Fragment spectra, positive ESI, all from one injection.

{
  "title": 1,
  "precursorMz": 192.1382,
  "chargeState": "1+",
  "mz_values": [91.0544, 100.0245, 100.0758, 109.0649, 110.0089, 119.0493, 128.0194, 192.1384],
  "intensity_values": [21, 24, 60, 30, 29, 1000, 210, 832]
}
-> Composition C12H18NO+; not identified further. Class: Benzene and substituted derivatives. Retention time: 9.1 min.
Peak assignments: 192.1384 = C12H18NO+ (precursor) | 119.0493 = C8H7O+ (loss of C4H11N) | 100.0758 = C5H10NO+ (loss of C7H8)

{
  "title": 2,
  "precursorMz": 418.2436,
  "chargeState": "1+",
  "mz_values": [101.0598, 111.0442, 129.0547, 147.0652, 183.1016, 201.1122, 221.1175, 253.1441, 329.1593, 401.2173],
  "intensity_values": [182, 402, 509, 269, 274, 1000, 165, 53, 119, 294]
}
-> Composition C20H36NO8+; not identified further. Retention time: 9.1 min.
Peak assignments: 401.2173 = C20H33O8+ (loss of NH3) | 329.1593 = C16H25O7+ (loss of C4H11NO) | 253.1441 = C14H21O4+ (loss of C6H15NO4) | 221.1175 = C13H17O3+ (loss of C7H19NO5) | 201.1122 = C10H17O4+ | 183.1016 = C10H15O3+ | 147.0652 = C6H11O4+ | 129.0547 = C6H9O3+ | 111.0442 = C6H7O2+ | 101.0598 = C5H9O2+

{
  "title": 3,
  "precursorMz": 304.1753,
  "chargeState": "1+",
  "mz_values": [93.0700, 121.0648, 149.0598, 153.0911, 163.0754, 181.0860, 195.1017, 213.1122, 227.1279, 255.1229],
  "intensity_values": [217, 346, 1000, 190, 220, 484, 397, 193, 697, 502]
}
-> C14H26NO6+; most likely C14H22O6 as [M+NH4]+. No structure assigned. Retention time: 9.1 min.
Peak assignments: 255.1229 = C13H19O5+ (loss of CH7NO) | 227.1279 = C12H19O4+ (loss of C2H7NO2) | 213.1122 = C11H17O4+ (loss of C3H9NO2) | 195.1017 = C11H15O3+ (loss of C3H11NO3) | 163.0754 = C10H11O2+ (loss of C4H15NO4) | 153.0911 = C9H13O2+ (loss of C5H13NO4) | 149.0598 = C9H9O2+ (loss of C5H17NO4) | 121.0648 = C8H9O+ (loss of C6H17NO5) | 93.0700 = C7H9+

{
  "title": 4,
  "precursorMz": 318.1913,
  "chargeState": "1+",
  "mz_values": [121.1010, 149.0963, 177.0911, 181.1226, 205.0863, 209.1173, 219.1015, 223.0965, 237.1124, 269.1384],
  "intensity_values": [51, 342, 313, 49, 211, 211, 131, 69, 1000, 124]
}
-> C15H28NO6+; most likely C15H24O6 as [M+NH4]+. No structure assigned. Retention time: 9.1 min.
Peak assignments: 269.1384 = C14H21O5+ (loss of CH7NO) | 237.1124 = C13H17O4+ (loss of C2H11NO2) | 223.0965 = C12H15O4+ (loss of C3H13NO2) | 219.1015 = C13H15O3+ (loss of C2H13NO3) | 209.1173 = C12H17O3+ (loss of C3H11NO3) | 205.0863 = C12H13O3+ (loss of C3H15NO3) | 181.1226 = C11H17O2+ (loss of C4H11NO4) | 149.0963 = C10H13O+ (loss of C5H15NO5) | 121.1010 = C9H13+ (loss of C6H15NO6)

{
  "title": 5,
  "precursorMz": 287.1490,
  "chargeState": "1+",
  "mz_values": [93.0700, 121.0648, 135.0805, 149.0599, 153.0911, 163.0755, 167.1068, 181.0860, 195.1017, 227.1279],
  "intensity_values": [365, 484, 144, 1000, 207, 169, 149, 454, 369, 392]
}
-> C14H23O6+; most likely C14H22O6 as [M+H]+. No structure assigned. Retention time: 9.1 min.
Peak assignments: 227.1279 = C12H19O4+ (loss of C2H4O2) | 195.1017 = C11H15O3+ (loss of C3H8O3) | 181.0860 = C10H13O3+ (loss of C4H10O3) | 167.1068 = C10H15O2+ (loss of C4H8O4) | 153.0911 = C9H13O2+ (loss of C5H10O4) | 149.0599 = C9H9O2+ (loss of C5H14O4) | 135.0805 = C9H11O+ (loss of C5H12O5) | 121.0648 = C8H9O+ (loss of C6H14O5) | 93.0700 = C7H9+ (loss of C7H14O6)

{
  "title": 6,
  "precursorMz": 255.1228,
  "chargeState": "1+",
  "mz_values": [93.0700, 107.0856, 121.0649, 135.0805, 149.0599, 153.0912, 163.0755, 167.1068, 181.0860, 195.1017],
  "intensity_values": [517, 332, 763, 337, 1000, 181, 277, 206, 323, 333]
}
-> Composition C13H19O5+; not identified further. Retention time: 9.1 min.
Peak assignments: 195.1017 = C11H15O3+ (loss of C2H4O2) | 181.0860 = C10H13O3+ (loss of C3H6O2) | 167.1068 = C10H15O2+ (loss of C3H4O3) | 163.0755 = C10H11O2+ (loss of C3H8O3) | 153.0912 = C9H13O2+ (loss of C4H6O3) | 149.0599 = C9H9O2+ (loss of C4H10O3) | 135.0805 = C9H11O+ (loss of C4H8O4) | 121.0649 = C8H9O+ (loss of C5H10O4) | 107.0856 = C8H11+ (loss of C5H8O5) | 93.0700 = C7H9+ (loss of C6H10O5)

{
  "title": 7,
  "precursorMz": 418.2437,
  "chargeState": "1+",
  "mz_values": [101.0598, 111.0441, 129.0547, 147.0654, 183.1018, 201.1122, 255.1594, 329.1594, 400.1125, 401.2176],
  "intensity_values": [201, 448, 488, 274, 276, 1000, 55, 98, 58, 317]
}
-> Formula C20H32O8, ion [M+NH4]+. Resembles (AA-BD)2 cylic (O=C1CCCCC(=O)OCCCCOC(=O)CCCCC(=O)OCCCCO1) but not peak for peak; possibly an isomer. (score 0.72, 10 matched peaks). Retention time: 9.2 min.
Peak assignments: 401.2176 = C20H33O8+ (loss of NH3) | 255.1594 = C14H23O4+ (loss of C6H13NO4) | 201.1122 = C10H17O4+ | 183.1018 = C10H15O3+ | 147.0654 = C6H11O4+ | 129.0547 = C6H9O3+ | 111.0441 = C6H7O2+ | 101.0598 = C5H9O2+

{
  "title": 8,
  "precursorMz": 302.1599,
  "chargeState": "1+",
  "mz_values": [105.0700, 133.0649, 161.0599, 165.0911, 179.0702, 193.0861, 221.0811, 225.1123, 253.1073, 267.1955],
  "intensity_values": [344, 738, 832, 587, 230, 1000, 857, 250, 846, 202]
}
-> C14H24NO6+; most likely C14H20O6 as [M+NH4]+. No structure assigned. Retention time: 9.2 min.
Structure candidates for C14H20O6 [M+NH4]+, most likely first: 13% trimethyl (2S,3S)-bicyclo[2.2.2]octane-1,2,3-tricarboxylate, COC(=O)C1C2CCC(C(=O)OC)(CC2)C1C(=O)OC | 87% none of these
Peak assignments: 253.1073 = C13H17O5+ (loss of CH7NO) | 225.1123 = C12H17O4+ (loss of C2H7NO2) | 221.0811 = C12H13O4+ (loss of C2H11NO2) | 193.0861 = C11H13O3+ (loss of C3H11NO3) | 165.0911 = C10H13O2+ (loss of C4H11NO4) | 161.0599 = C10H9O2+ (loss of C4H15NO4) | 133.0649 = C9H9O+ (loss of C5H15NO5) | 105.0700 = C8H9+ (loss of C6H15NO6)

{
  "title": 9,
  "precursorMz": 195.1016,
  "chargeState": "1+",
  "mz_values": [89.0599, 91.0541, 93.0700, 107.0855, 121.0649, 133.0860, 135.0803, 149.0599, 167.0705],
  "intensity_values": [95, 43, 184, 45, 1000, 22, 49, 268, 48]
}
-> Composition C11H15O3+; not identified further. Retention time: 9.2 min.
Peak assignments: 167.0705 = C9H11O3+ (loss of C2H4) | 149.0599 = C9H9O2+ (loss of C2H6O) | 135.0803 = C9H11O+ (loss of C2H4O2) | 121.0649 = C8H9O+ (loss of C3H6O2) | 107.0855 = C8H11+ (loss of C3H4O3) | 93.0700 = C7H9+ (loss of C4H6O3) | 91.0541 = C7H7+ (loss of C4H8O3)

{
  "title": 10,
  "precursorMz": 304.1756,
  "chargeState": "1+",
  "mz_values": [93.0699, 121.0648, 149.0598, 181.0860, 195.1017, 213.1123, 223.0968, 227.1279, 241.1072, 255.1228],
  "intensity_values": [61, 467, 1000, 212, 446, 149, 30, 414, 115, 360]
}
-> Composition C14H26NO6+; not identified further. Retention time: 9.2 min.
Peak assignments: 255.1228 = C13H19O5+ (loss of CH7NO) | 241.1072 = C12H17O5+ (loss of C2H9NO) | 227.1279 = C12H19O4+ (loss of C2H7NO2) | 213.1123 = C11H17O4+ (loss of C3H9NO2) | 195.1017 = C11H15O3+ (loss of C3H11NO3) | 149.0598 = C9H9O2+ (loss of C5H17NO4) | 121.0648 = C8H9O+ (loss of C6H17NO5) | 93.0699 = C7H9+

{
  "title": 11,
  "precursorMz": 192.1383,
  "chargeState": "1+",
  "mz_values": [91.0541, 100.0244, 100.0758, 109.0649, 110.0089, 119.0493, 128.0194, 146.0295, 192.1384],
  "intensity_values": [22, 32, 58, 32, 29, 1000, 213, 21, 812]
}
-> Composition C12H18NO+; not identified further. Retention time: 9.2 min.
Peak assignments: 192.1384 = C12H18NO+ (precursor) | 119.0493 = C8H7O+ (loss of C4H11N) | 100.0758 = C5H10NO+ (loss of C7H8)

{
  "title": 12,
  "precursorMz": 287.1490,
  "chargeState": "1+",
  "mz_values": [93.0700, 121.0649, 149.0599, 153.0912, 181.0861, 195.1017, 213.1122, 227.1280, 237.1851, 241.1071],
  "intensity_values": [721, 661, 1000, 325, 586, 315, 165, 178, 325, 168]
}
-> C14H23O6+; most likely C14H22O6 as [M+H]+. No structure assigned. Retention time: 9.2 min.
Peak assignments: 241.1071 = C12H17O5+ (loss of C2H6O) | 227.1280 = C12H19O4+ (loss of C2H4O2) | 213.1122 = C11H17O4+ (loss of C3H6O2) | 195.1017 = C11H15O3+ (loss of C3H8O3) | 181.0861 = C10H13O3+ (loss of C4H10O3) | 153.0912 = C9H13O2+ (loss of C5H10O4) | 149.0599 = C9H9O2+ (loss of C5H14O4) | 121.0649 = C8H9O+ (loss of C6H14O5) | 93.0700 = C7H9+ (loss of C7H14O6)

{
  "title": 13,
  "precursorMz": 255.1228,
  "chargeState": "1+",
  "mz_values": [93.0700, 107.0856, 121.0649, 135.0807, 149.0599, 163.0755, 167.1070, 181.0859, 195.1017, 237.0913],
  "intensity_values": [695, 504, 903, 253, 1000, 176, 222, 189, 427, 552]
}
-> Composition C13H19O5+; not identified further. Retention time: 9.2 min.
Peak assignments: 195.1017 = C11H15O3+ (loss of C2H4O2) | 181.0859 = C10H13O3+ (loss of C3H6O2) | 167.1070 = C10H15O2+ (loss of C3H4O3) | 163.0755 = C10H11O2+ (loss of C3H8O3) | 149.0599 = C9H9O2+ (loss of C4H10O3) | 135.0807 = C9H11O+ (loss of C4H8O4) | 121.0649 = C8H9O+ (loss of C5H10O4) | 107.0856 = C8H11+ (loss of C5H8O5) | 93.0700 = C7H9+ (loss of C6H10O5)

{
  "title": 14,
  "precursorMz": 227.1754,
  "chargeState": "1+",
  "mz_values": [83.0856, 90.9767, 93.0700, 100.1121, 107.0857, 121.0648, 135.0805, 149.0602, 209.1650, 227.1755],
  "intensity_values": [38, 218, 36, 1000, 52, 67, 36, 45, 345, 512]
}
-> Composition C12H23N2O2+; not identified further. Retention time: 9.3 min.
Peak assignments: 227.1755 = C12H23N2O2+ (precursor) | 209.1650 = C12H21N2O+ (loss of H2O) | 121.0648 = C8H9O+ (loss of C4H14N2O) | 107.0857 = C8H11+ (loss of C4H12N2O2) | 100.1121 = C6H14N+ (loss of C6H9NO2)

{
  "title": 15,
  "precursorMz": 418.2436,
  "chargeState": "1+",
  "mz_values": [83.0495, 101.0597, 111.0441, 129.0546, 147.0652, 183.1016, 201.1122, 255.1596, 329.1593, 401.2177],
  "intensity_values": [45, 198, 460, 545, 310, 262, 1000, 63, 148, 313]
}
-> Level 3: C20H32O8 | [M+NH4]+ | (AA-BD)2 cylic or isomer | O=C1CCCCC(=O)OCCCCOC(=O)CCCCC(=O)OCCCCO1. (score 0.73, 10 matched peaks). Retention time: 9.3 min.
Peak assignments: 401.2177 = C20H33O8+ (loss of NH3) | 255.1596 = C14H23O4+ (loss of C6H13NO4) | 201.1122 = C10H17O4+ | 183.1016 = C10H15O3+ | 147.0652 = C6H11O4+ | 129.0546 = C6H9O3+ | 111.0441 = C6H7O2+ | 101.0597 = C5H9O2+ | 83.0495 = C5H7O+

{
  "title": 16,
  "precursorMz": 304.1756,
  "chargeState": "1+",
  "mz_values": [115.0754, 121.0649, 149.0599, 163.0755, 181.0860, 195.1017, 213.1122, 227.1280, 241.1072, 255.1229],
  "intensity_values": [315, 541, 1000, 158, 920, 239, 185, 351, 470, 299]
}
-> Composition C14H26NO6+; not identified further. Retention time: 9.3 min.
Peak assignments: 255.1229 = C13H19O5+ (loss of CH7NO) | 241.1072 = C12H17O5+ (loss of C2H9NO) | 227.1280 = C12H19O4+ (loss of C2H7NO2) | 213.1122 = C11H17O4+ (loss of C3H9NO2) | 195.1017 = C11H15O3+ (loss of C3H11NO3) | 163.0755 = C10H11O2+ (loss of C4H15NO4) | 149.0599 = C9H9O2+ (loss of C5H17NO4) | 121.0649 = C8H9O+ (loss of C6H17NO5) | 115.0754 = C6H11O2+ (loss of C8H15NO4)

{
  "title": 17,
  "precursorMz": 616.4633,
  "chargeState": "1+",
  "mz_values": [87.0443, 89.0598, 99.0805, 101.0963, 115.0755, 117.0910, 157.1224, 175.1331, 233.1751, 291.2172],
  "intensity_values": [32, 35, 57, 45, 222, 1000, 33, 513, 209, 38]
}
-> [M+NH4]+ of C30H62O11: PPG (10), CC(O)COC(C)COC(C)COC(C)COC(C)COC(C)COC(C)COC(C)COC(C)COC(C)CO, or an isomer much like it. Retention time: 9.3 min.
Structure candidates for C30H62O11 [M+NH4]+, most likely first: 48% PPG (10), CC(O)COC(C)COC(C)COC(C)COC(C)COC(C)COC(C)COC(C)COC(C)COC(C)CO | 10% CC(O)COC(C)COC(C)COC(C)COC(C)COCC(C)OCC(C)OCC(C)OCC(C)OCC(C)O | 42% none of these
Peak assignments: 233.1751 = C12H25O4+ | 175.1331 = C9H19O3+ | 117.0910 = C6H13O2+ | 115.0755 = C6H11O2+ | 101.0963 = C6H13O+ | 99.0805 = C6H11O+

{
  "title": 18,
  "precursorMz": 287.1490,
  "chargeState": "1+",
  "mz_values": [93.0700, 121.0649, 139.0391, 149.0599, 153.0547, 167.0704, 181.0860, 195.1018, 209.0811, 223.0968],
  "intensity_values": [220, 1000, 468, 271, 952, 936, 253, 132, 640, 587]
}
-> C14H23O6+; most likely C14H22O6 as [M+H]+. No structure assigned. Retention time: 9.3 min.
Peak assignments: 223.0968 = C12H15O4+ (loss of C2H8O2) | 209.0811 = C11H13O4+ (loss of C3H10O2) | 195.1018 = C11H15O3+ (loss of C3H8O3) | 181.0860 = C10H13O3+ (loss of C4H10O3) | 167.0704 = C9H11O3+ (loss of C5H12O3) | 153.0547 = C8H9O3+ (loss of C6H14O3) | 149.0599 = C9H9O2+ (loss of C5H14O4) | 139.0391 = C7H7O3+ (loss of C7H16O3) | 121.0649 = C8H9O+ (loss of C6H14O5) | 93.0700 = C7H9+ (loss of C7H14O6)

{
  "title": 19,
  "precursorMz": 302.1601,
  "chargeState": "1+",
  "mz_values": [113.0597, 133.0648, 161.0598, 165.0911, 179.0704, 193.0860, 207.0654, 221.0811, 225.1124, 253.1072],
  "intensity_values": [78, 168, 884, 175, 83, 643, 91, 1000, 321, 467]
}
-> C14H24NO6+; most likely C14H20O6 as [M+NH4]+. No structure assigned. Retention time: 9.4 min.
Structure candidates for C14H20O6 [M+NH4]+, most likely first: 13% trimethyl (2S,3S)-bicyclo[2.2.2]octane-1,2,3-tricarboxylate, COC(=O)C1C2CCC(C(=O)OC)(CC2)C1C(=O)OC | 87% none of these
Peak assignments: 253.1072 = C13H17O5+ (loss of CH7NO) | 225.1124 = C12H17O4+ (loss of C2H7NO2) | 221.0811 = C12H13O4+ (loss of C2H11NO2) | 207.0654 = C11H11O4+ (loss of C3H13NO2) | 193.0860 = C11H13O3+ (loss of C3H11NO3) | 165.0911 = C10H13O2+ (loss of C4H11NO4) | 161.0598 = C10H9O2+ (loss of C4H15NO4) | 133.0648 = C9H9O+ (loss of C5H15NO5) | 113.0597 = C6H9O2+ (loss of C8H15NO4)

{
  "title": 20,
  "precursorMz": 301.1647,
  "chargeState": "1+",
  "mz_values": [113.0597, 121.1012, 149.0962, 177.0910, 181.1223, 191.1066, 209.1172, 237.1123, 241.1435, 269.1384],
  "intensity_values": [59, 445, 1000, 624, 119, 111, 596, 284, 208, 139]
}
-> C15H25O6+; most likely C15H24O6 as [M+H]+. No structure assigned. Retention time: 9.4 min.
Peak assignments: 269.1384 = C14H21O5+ (loss of CH4O) | 241.1435 = C13H21O4+ (loss of C2H4O2) | 237.1123 = C13H17O4+ (loss of C2H8O2) | 209.1172 = C12H17O3+ (loss of C3H8O3) | 191.1066 = C12H15O2+ (loss of C3H10O4) | 181.1223 = C11H17O2+ (loss of C4H8O4) | 149.0962 = C10H13O+ (loss of C5H12O5) | 121.1012 = C9H13+ (loss of C6H12O6) | 113.0597 = C6H9O2+ (loss of C9H16O4)

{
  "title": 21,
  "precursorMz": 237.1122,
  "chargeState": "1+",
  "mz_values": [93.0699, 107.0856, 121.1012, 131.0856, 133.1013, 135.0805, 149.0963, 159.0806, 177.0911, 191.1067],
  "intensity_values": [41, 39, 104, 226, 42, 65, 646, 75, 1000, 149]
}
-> Composition C13H17O4+; not identified further. Retention time: 9.4 min.
Peak assignments: 191.1067 = C12H15O2+ (loss of CH2O2) | 177.0911 = C11H13O2+ (loss of C2H4O2) | 159.0806 = C11H11O+ (loss of C2H6O3) | 149.0963 = C10H13O+ (loss of C3H4O3) | 135.0805 = C9H11O+ (loss of C4H6O3) | 133.1013 = C10H13+ (loss of C3H4O4) | 131.0856 = C10H11+ (loss of C3H6O4) | 121.1012 = C9H13+ (loss of C4H4O4) | 93.0699 = C7H9+ (loss of C6H8O4)

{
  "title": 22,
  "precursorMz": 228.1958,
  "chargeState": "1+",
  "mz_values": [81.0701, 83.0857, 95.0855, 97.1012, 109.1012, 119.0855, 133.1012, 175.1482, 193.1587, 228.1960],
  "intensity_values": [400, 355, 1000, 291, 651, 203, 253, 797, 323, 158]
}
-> Composition C13H26NO2+; not identified further. Class: Fatty Acyls. Retention time: 9.4 min.
Peak assignments: 228.1960 = C13H26NO2+ (precursor) | 193.1587 = C13H21O+ (loss of H2O + NH3) | 175.1482 = C13H19+ (loss of 2 H2O + NH3) | 133.1012 = C10H13+ (loss of C3H13NO2) | 119.0855 = C9H11+ (loss of C4H15NO2) | 109.1012 = C8H13+ (loss of C5H13NO2) | 97.1012 = C7H13+ (loss of C6H13NO2) | 95.0855 = C7H11+ (loss of C6H15NO2) | 83.0857 = C6H11+ (loss of C7H15NO2) | 81.0701 = C6H9+ (loss of C7H17NO2)

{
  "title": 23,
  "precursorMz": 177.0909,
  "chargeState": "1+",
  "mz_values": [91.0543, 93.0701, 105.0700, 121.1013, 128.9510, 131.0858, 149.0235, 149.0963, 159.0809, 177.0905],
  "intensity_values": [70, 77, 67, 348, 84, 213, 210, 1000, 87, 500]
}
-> Composition C11H13O2+; not identified further. Retention time: 9.4 min.
Peak assignments: 177.0905 = C11H13O2+ (precursor) | 159.0809 = C11H11O+ (loss of H2O) | 149.0963 = C10H13O+ (loss of CO) | 131.0858 = C10H11+ (loss of CH2O2) | 121.1013 = C9H13+ (loss of C2O2) | 105.0700 = C8H9+ (loss of C3H4O2) | 93.0701 = C7H9+ (loss of C4H4O2) | 91.0543 = C7H7+ (loss of C4H6O2)

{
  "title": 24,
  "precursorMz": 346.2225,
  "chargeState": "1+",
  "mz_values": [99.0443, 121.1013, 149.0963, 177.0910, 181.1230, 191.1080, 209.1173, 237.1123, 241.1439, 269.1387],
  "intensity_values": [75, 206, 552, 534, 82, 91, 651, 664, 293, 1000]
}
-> C17H32NO6+; most likely C17H28O6 as [M+NH4]+. No structure assigned. Retention time: 9.4 min.
Peak assignments: 269.1387 = C14H21O5+ (loss of C3H11NO) | 241.1439 = C13H21O4+ (loss of C4H11NO2) | 181.1230 = C11H17O2+ (loss of C6H15NO4) | 177.0910 = C11H13O2+ (loss of C6H19NO4) | 149.0963 = C10H13O+ (loss of C7H19NO5) | 121.1013 = C9H13+ | 99.0443 = C5H7O2+

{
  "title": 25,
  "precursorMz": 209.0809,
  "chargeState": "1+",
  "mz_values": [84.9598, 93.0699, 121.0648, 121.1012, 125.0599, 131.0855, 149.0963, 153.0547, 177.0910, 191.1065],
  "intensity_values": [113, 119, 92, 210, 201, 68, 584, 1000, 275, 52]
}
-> Composition C11H13O4+; not identified further. Retention time: 9.5 min.
Peak assignments: 153.0547 = C8H9O3+ (loss of C3H4O) | 131.0855 = C10H11+ (loss of CH2O4) | 125.0599 = C7H9O2+ (loss of C4H4O2) | 121.1012 = C9H13+ (loss of C2O4) | 121.0648 = C8H9O+ (loss of C3H4O3) | 93.0699 = C7H9+ (loss of C4H4O4)

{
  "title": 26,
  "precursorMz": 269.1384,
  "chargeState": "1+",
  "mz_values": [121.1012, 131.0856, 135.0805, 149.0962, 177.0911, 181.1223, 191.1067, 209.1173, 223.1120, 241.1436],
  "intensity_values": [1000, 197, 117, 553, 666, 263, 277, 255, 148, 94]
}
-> Composition C14H21O5+; not identified further. Retention time: 9.5 min.
Peak assignments: 241.1436 = C13H21O4+ (loss of CO) | 209.1173 = C12H17O3+ (loss of C2H4O2) | 191.1067 = C12H15O2+ (loss of C2H6O3) | 181.1223 = C11H17O2+ (loss of C3H4O3) | 177.0911 = C11H13O2+ (loss of C3H8O3) | 149.0962 = C10H13O+ (loss of C4H8O4) | 135.0805 = C9H11O+ (loss of C5H10O4) | 131.0856 = C10H11+ (loss of C4H10O5) | 121.1012 = C9H13+ (loss of C5H8O5)

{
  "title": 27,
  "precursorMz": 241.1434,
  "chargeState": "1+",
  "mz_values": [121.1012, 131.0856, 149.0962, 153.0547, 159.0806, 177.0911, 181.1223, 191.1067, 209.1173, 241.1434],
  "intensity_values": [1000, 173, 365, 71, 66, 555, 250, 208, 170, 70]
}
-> C13H21O4+; most likely C13H20O4 as [M+H]+. No structure assigned. Retention time: 9.5 min.
Peak assignments: 241.1434 = C13H21O4+ (precursor) | 209.1173 = C12H17O3+ (loss of CH4O) | 191.1067 = C12H15O2+ (loss of CH6O2) | 181.1223 = C11H17O2+ (loss of C2H4O2) | 177.0911 = C11H13O2+ (loss of C2H8O2) | 159.0806 = C11H11O+ (loss of C2H10O3) | 153.0547 = C8H9O3+ (loss of C5H12O) | 149.0962 = C10H13O+ (loss of C3H8O3) | 131.0856 = C10H11+ (loss of C3H10O4) | 121.1012 = C9H13+ (loss of C4H8O4)

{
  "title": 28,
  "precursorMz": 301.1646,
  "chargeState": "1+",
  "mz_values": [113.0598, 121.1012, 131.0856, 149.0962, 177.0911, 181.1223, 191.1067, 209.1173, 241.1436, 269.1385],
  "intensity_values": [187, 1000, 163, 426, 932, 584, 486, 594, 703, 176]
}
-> C15H25O6+; most likely C15H24O6 as [M+H]+. No structure assigned. Retention time: 9.5 min.
Peak assignments: 269.1385 = C14H21O5+ (loss of CH4O) | 241.1436 = C13H21O4+ (loss of C2H4O2) | 209.1173 = C12H17O3+ (loss of C3H8O3) | 191.1067 = C12H15O2+ (loss of C3H10O4) | 181.1223 = C11H17O2+ (loss of C4H8O4) | 149.0962 = C10H13O+ (loss of C5H12O5) | 131.0856 = C10H11+ (loss of C5H14O6) | 121.1012 = C9H13+ (loss of C6H12O6) | 113.0598 = C6H9O2+ (loss of C9H16O4)

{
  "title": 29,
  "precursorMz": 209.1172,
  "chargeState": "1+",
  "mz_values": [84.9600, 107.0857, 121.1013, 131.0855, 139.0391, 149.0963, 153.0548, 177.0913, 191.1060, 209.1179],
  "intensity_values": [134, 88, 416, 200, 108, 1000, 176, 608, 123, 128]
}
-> Composition C12H17O3+; not identified further. Retention time: 9.5 min.
Peak assignments: 209.1179 = C12H17O3+ (precursor) | 191.1060 = C12H15O2+ (loss of H2O) | 177.0913 = C11H13O2+ (loss of CH4O) | 153.0548 = C8H9O3+ (loss of C4H8) | 149.0963 = C10H13O+ (loss of C2H4O2) | 139.0391 = C7H7O3+ (loss of C5H10) | 131.0855 = C10H11+ (loss of C2H6O3) | 121.1013 = C9H13+ (loss of C3H4O3) | 107.0857 = C8H11+ (loss of C4H6O3)

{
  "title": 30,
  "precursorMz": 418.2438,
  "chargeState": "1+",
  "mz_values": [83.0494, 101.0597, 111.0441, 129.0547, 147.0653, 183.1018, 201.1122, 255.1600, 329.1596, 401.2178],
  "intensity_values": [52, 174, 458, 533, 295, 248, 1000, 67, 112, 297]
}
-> Tentative: (AA-BD)2 cylic (C20H32O8, [M+NH4]+), C1CCCOC(=O)CCCCC(=O)OCCCCOC(=O)CCCCC(=O)O1, or a close isomer. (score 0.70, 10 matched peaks). Retention time: 9.5 min.
Peak assignments: 401.2178 = C20H33O8+ (loss of NH3) | 255.1600 = C14H23O4+ (loss of C6H13NO4) | 201.1122 = C10H17O4+ | 183.1018 = C10H15O3+ | 147.0653 = C6H11O4+ | 129.0547 = C6H9O3+ | 111.0441 = C6H7O2+ | 101.0597 = C5H9O2+ | 83.0494 = C5H7O+

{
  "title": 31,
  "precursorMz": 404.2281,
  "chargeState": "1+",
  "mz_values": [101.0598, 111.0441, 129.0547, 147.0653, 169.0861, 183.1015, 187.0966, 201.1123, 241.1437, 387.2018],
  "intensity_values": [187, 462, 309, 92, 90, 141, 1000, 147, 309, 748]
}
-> C19H34NO8+; most likely C19H30O8 as [M+NH4]+. No structure assigned. Retention time: 9.5 min.
Peak assignments: 387.2018 = C19H31O8+ (loss of NH3) | 241.1437 = C13H21O4+ (loss of C6H13NO4) | 201.1123 = C10H17O4+ | 187.0966 = C9H15O4+ | 183.1015 = C10H15O3+ | 169.0861 = C9H13O3+ | 147.0653 = C6H11O4+ | 129.0547 = C6H9O3+ | 111.0441 = C6H7O2+ | 101.0598 = C5H9O2+

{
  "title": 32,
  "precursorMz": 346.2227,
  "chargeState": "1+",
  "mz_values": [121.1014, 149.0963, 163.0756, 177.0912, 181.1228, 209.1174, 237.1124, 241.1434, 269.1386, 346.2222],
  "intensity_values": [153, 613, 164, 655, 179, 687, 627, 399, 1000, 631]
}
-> C17H32NO6+; most likely C17H28O6 as [M+NH4]+. No structure assigned. Retention time: 9.5 min.
Peak assignments: 346.2222 = C17H32NO6+ (precursor) | 269.1386 = C14H21O5+ (loss of C3H11NO) | 241.1434 = C13H21O4+ (loss of C4H11NO2) | 181.1228 = C11H17O2+ (loss of C6H15NO4) | 177.0912 = C11H13O2+ (loss of C6H19NO4) | 163.0756 = C10H11O2+ (loss of C7H21NO4) | 149.0963 = C10H13O+ (loss of C7H19NO5) | 121.1014 = C9H13+

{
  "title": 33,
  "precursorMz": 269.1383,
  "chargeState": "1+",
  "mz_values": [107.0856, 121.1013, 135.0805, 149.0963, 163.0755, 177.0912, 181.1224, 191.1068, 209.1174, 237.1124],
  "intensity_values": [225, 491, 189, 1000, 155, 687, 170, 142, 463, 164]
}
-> Composition C14H21O5+; not identified further. Retention time: 9.6 min.
Peak assignments: 237.1124 = C13H17O4+ (loss of CH4O) | 209.1174 = C12H17O3+ (loss of C2H4O2) | 191.1068 = C12H15O2+ (loss of C2H6O3) | 181.1224 = C11H17O2+ (loss of C3H4O3) | 177.0912 = C11H13O2+ (loss of C3H8O3) | 163.0755 = C10H11O2+ (loss of C4H10O3) | 149.0963 = C10H13O+ (loss of C4H8O4) | 135.0805 = C9H11O+ (loss of C5H10O4) | 121.1013 = C9H13+ (loss of C5H8O5) | 107.0856 = C8H11+ (loss of C6H10O5)

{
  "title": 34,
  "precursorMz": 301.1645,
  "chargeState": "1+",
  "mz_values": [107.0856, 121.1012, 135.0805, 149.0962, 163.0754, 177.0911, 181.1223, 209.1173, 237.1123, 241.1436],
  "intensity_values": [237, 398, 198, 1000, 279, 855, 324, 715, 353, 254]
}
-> C15H25O6+; most likely C15H24O6 as [M+H]+. No structure assigned. Retention time: 9.6 min.
Peak assignments: 241.1436 = C13H21O4+ (loss of C2H4O2) | 237.1123 = C13H17O4+ (loss of C2H8O2) | 209.1173 = C12H17O3+ (loss of C3H8O3) | 181.1223 = C11H17O2+ (loss of C4H8O4) | 163.0754 = C10H11O2+ (loss of C5H14O4) | 149.0962 = C10H13O+ (loss of C5H12O5) | 135.0805 = C9H11O+ (loss of C6H14O5) | 121.1012 = C9H13+ (loss of C6H12O6) | 107.0856 = C8H11+ (loss of C7H14O6)

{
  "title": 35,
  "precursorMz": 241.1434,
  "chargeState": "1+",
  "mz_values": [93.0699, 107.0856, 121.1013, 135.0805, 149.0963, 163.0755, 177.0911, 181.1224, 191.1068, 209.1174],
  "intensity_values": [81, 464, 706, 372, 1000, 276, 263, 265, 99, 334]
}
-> C13H21O4+; most likely C13H20O4 as [M+H]+. No structure assigned. Retention time: 9.6 min.
Peak assignments: 209.1174 = C12H17O3+ (loss of CH4O) | 191.1068 = C12H15O2+ (loss of CH6O2) | 181.1224 = C11H17O2+ (loss of C2H4O2) | 177.0911 = C11H13O2+ (loss of C2H8O2) | 163.0755 = C10H11O2+ (loss of C3H10O2) | 149.0963 = C10H13O+ (loss of C3H8O3) | 135.0805 = C9H11O+ (loss of C4H10O3) | 121.1013 = C9H13+ (loss of C4H8O4) | 107.0856 = C8H11+ (loss of C5H10O4) | 93.0699 = C7H9+ (loss of C6H12O4)

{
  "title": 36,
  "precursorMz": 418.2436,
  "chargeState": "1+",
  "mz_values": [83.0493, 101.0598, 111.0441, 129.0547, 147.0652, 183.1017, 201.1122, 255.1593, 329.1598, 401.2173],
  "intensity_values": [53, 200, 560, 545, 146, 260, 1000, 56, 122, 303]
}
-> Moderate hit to (AA-BD)2 cylic, O=C1CCCCC(=O)OCCCCOC(=O)CCCCC(=O)OCCCCO1; C20H32O8 as [M+NH4]+. The formula is firmer than the structure. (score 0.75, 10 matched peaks). Retention time: 9.6 min.
Peak assignments: 401.2173 = C20H33O8+ (loss of NH3) | 255.1593 = C14H23O4+ (loss of C6H13NO4) | 201.1122 = C10H17O4+ | 183.1017 = C10H15O3+ | 147.0652 = C6H11O4+ | 129.0547 = C6H9O3+ | 111.0441 = C6H7O2+ | 101.0598 = C5H9O2+ | 83.0493 = C5H7O+

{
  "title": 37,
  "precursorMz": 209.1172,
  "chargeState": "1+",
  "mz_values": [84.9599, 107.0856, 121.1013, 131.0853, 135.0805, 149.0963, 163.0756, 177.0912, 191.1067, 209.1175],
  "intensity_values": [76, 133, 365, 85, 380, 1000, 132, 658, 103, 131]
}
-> Composition C12H17O3+; not identified further. Retention time: 9.6 min.
Peak assignments: 209.1175 = C12H17O3+ (precursor) | 191.1067 = C12H15O2+ (loss of H2O) | 177.0912 = C11H13O2+ (loss of CH4O) | 163.0756 = C10H11O2+ (loss of C2H6O) | 149.0963 = C10H13O+ (loss of C2H4O2) | 135.0805 = C9H11O+ (loss of C3H6O2) | 131.0853 = C10H11+ (loss of C2H6O3) | 121.1013 = C9H13+ (loss of C3H4O3) | 107.0856 = C8H11+ (loss of C4H6O3)

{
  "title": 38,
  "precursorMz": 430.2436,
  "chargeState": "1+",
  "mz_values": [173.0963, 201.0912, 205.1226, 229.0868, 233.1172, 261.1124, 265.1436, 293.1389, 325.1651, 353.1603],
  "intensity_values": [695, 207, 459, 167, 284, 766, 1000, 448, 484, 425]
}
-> C21H36NO8+; most likely C21H32O8 as [M+NH4]+. No structure assigned. Retention time: 9.6 min.
Peak assignments: 353.1603 = C18H25O7+ (loss of C3H11NO) | 325.1651 = C17H25O6+ (loss of C4H11NO2) | 265.1436 = C15H21O4+ (loss of C6H15NO4) | 233.1172 = C14H17O3+ (loss of C7H19NO5) | 229.0868 = C14H13O3+ | 205.1226 = C13H17O2+ | 201.0912 = C13H13O2+ | 173.0963 = C12H13O+

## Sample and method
Source given for the study: environmental samples
Acquired on: Q Exactive
Study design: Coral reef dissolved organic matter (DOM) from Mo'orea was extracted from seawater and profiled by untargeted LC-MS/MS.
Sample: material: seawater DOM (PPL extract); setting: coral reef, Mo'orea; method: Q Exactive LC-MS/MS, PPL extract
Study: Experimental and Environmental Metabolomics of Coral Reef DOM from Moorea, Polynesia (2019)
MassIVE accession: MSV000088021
